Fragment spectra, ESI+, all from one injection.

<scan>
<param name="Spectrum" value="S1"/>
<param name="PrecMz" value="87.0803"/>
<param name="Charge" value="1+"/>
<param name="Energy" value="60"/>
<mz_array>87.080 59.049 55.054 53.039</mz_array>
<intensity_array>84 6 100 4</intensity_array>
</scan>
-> Ion C5H11O+, likely [M+H]+ of C5H10O; structure open. Class: Organooxygen compounds. (p = 1.00). tR 13.0 min.
Chance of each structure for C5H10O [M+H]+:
- Pentanal, CCCCC=O: 6%
- 2-Pentanone, CCCC(C)=O: 5%
- Isovaleraldehyde, CC(C)CC=O: 5%
- not listed: 84%
Annotated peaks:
- 53.039 = C4H5+ loss of CH6O
- 55.054 = C4H7+ loss of CH4O
- 59.049 = C3H7O+ loss of C2H4
- 87.080 = C5H11O+ (precursor)

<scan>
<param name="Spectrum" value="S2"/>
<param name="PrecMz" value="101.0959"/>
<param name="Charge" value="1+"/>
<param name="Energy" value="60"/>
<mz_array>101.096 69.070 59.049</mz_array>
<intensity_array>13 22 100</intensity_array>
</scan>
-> The ion is C6H13O+. Class: Organooxygen compounds. (p = 0.99). tR 13.0 min.
Annotated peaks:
- 59.049 = C3H7O+ loss of C3H6
- 69.070 = C5H9+ loss of CH4O
- 101.096 = C6H13O+ (precursor)

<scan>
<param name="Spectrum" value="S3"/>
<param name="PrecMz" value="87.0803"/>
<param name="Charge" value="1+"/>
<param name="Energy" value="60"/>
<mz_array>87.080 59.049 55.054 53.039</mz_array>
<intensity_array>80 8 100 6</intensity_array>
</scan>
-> Ion C5H11O+, likely [M+H]+ of C5H10O; structure open. (p = 1.00). tR 13.1 min.
Chance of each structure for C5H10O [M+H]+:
- Pentanal, CCCCC=O: 6%
- 2-Pentanone, CCCC(C)=O: 5%
- Isovaleraldehyde, CC(C)CC=O: 5%
- not listed: 84%
Annotated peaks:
- 53.039 = C4H5+ loss of CH6O
- 55.054 = C4H7+ loss of CH4O
- 59.049 = C3H7O+ loss of C2H4
- 87.080 = C5H11O+ (precursor)

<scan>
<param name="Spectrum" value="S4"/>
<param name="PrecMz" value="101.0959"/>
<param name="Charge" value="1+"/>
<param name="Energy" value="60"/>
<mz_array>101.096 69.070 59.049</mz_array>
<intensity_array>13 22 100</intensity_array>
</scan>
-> The ion is C6H13O+. Class: Organooxygen compounds. (p = 0.99). tR 13.1 min.
Annotated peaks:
- 59.049 = C3H7O+ loss of C3H6
- 69.070 = C5H9+ loss of CH4O
- 101.096 = C6H13O+ (precursor)

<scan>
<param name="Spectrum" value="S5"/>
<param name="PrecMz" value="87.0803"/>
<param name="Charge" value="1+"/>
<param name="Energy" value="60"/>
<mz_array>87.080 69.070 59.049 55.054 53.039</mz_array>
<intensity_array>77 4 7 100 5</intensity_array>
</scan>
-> Ion C5H11O+, likely [M+H]+ of C5H10O; structure open. (p = 1.00). tR 13.2 min.
Chance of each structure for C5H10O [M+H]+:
- Pentanal, CCCCC=O: 6%
- 2-Pentanone, CCCC(C)=O: 5%
- Isovaleraldehyde, CC(C)CC=O: 5%
- not listed: 84%
Annotated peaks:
- 53.039 = C4H5+ loss of CH6O
- 55.054 = C4H7+ loss of CH4O
- 59.049 = C3H7O+ loss of C2H4
- 69.070 = C5H9+ loss of H2O
- 87.080 = C5H11O+ (precursor)

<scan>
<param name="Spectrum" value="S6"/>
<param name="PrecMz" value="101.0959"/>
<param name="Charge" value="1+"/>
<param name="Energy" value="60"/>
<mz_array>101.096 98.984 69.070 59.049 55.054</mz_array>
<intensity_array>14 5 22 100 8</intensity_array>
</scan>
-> The ion is C6H13O+. (p = 1.00). tR 13.3 min.
Chance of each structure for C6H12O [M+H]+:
- Methyl isobutyl ketone, CC(=O)CC(C)C: 21%
- 4-methylpentanal, CC(C)CCC=O: 4%
- not listed: 75%
Annotated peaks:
- 55.054 = C4H7+ loss of C2H6O
- 59.049 = C3H7O+ loss of C3H6
- 69.070 = C5H9+ loss of CH4O
- 101.096 = C6H13O+ (precursor)

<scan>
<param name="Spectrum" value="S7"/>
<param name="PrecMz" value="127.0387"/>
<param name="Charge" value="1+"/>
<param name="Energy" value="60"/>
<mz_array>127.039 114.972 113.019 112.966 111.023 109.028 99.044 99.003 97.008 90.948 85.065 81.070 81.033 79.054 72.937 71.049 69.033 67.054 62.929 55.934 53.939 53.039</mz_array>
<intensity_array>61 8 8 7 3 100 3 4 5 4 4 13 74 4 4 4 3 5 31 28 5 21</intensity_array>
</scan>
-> The ion is C6H7O3+. (p = 1.00). tR 13.6 min.
Annotated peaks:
- 53.039 = C4H5+ loss of C2H2O3
- 71.049 = C4H7O+ loss of C2O2
- 81.033 = C5H5O+ loss of CH2O2
- 109.028 = C6H5O2+ loss of H2O
- 127.039 = C6H7O3+ (precursor)

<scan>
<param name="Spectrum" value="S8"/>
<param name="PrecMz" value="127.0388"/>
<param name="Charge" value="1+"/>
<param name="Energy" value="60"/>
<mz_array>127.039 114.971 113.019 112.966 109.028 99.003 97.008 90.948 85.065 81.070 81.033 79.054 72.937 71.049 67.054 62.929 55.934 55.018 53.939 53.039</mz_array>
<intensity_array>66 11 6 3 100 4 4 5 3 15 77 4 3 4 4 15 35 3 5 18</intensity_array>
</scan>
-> The ion is C6H7O3+. (p = 1.00). tR 13.8 min.
Annotated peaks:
- 53.039 = C4H5+ loss of C2H2O3
- 81.033 = C5H5O+ loss of CH2O2
- 109.028 = C6H5O2+ loss of H2O
- 127.039 = C6H7O3+ (precursor)

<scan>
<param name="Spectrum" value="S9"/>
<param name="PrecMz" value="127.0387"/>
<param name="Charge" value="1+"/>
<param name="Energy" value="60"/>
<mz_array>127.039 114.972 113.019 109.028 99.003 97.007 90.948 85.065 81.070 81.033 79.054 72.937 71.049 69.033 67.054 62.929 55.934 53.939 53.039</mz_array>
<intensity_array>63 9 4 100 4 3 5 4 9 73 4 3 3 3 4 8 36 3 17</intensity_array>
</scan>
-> The ion is C6H7O3+. (p = 1.00). tR 13.9 min.
Annotated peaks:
- 53.039 = C4H5+ loss of C2H2O3
- 81.033 = C5H5O+ loss of CH2O2
- 109.028 = C6H5O2+ loss of H2O
- 127.039 = C6H7O3+ (precursor)

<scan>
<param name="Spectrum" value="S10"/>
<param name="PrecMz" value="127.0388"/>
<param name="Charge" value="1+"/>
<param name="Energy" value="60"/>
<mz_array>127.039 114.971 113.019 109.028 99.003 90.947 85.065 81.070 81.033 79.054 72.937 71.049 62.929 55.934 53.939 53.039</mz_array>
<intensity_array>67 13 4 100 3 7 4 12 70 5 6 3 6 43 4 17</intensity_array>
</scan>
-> The ion is C6H7O3+. (p = 1.00). tR 14.1 min.
Annotated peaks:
- 53.039 = C4H5+ loss of C2H2O3
- 81.033 = C5H5O+ loss of CH2O2
- 109.028 = C6H5O2+ loss of H2O
- 127.039 = C6H7O3+ (precursor)

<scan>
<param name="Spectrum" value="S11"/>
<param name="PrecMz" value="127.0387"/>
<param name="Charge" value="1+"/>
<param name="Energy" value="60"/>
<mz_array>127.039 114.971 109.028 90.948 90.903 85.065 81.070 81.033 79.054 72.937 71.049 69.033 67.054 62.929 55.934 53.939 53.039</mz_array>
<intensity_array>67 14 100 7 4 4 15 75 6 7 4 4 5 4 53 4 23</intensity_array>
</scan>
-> The ion is C6H7O3+. (p = 1.00). tR 14.4 min.
Annotated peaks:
- 53.039 = C4H5+ loss of C2H2O3
- 71.049 = C4H7O+ loss of C2O2
- 81.033 = C5H5O+ loss of CH2O2
- 109.028 = C6H5O2+ loss of H2O
- 127.039 = C6H7O3+ (precursor)

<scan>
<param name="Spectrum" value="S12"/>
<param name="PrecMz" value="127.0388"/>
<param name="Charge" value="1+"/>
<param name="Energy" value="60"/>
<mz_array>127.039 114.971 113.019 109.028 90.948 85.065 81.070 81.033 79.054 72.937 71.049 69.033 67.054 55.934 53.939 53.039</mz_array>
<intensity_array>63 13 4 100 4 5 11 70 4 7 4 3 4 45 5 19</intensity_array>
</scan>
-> The ion is C6H7O3+. (p = 1.00). tR 14.5 min.
Annotated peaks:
- 53.039 = C4H5+ loss of C2H2O3
- 81.033 = C5H5O+ loss of CH2O2
- 109.028 = C6H5O2+ loss of H2O
- 127.039 = C6H7O3+ (precursor)

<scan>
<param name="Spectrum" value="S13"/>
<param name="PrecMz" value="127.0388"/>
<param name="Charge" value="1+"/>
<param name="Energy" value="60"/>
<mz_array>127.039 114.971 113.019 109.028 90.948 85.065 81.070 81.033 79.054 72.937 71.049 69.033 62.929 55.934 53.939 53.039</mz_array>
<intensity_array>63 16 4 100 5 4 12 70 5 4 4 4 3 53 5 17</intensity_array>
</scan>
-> The ion is C6H7O3+. (p = 1.00). tR 14.7 min.
Annotated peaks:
- 53.039 = C4H5+ loss of C2H2O3
- 69.033 = C4H5O+ loss of C2H2O2
- 81.033 = C5H5O+ loss of CH2O2
- 109.028 = C6H5O2+ loss of H2O
- 127.039 = C6H7O3+ (precursor)

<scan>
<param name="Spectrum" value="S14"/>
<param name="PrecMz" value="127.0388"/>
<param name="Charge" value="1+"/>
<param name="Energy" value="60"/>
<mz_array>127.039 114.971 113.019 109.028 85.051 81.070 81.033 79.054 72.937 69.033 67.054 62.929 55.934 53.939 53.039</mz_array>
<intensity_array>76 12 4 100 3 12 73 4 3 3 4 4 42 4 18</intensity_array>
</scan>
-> The ion is C6H7O3+. (p = 1.00). tR 14.9 min.
Annotated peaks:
- 53.039 = C4H5+ loss of C2H2O3
- 81.033 = C5H5O+ loss of CH2O2
- 109.028 = C6H5O2+ loss of H2O
- 127.039 = C6H7O3+ (precursor)

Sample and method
Instrument: Thermo Q Exactive Orbitrap
Study design: Holm oak seedlings from two populations were either kept well watered and uninoculated or exposed to combined stress (Phytophthora cinnamomi inoculation plus withheld water). Leaf metabolomes were compared on day 12 to find pathways tied to pathogen and drought response.
Method: positive mode
Run type: standard
Material: cytokinins mix
Run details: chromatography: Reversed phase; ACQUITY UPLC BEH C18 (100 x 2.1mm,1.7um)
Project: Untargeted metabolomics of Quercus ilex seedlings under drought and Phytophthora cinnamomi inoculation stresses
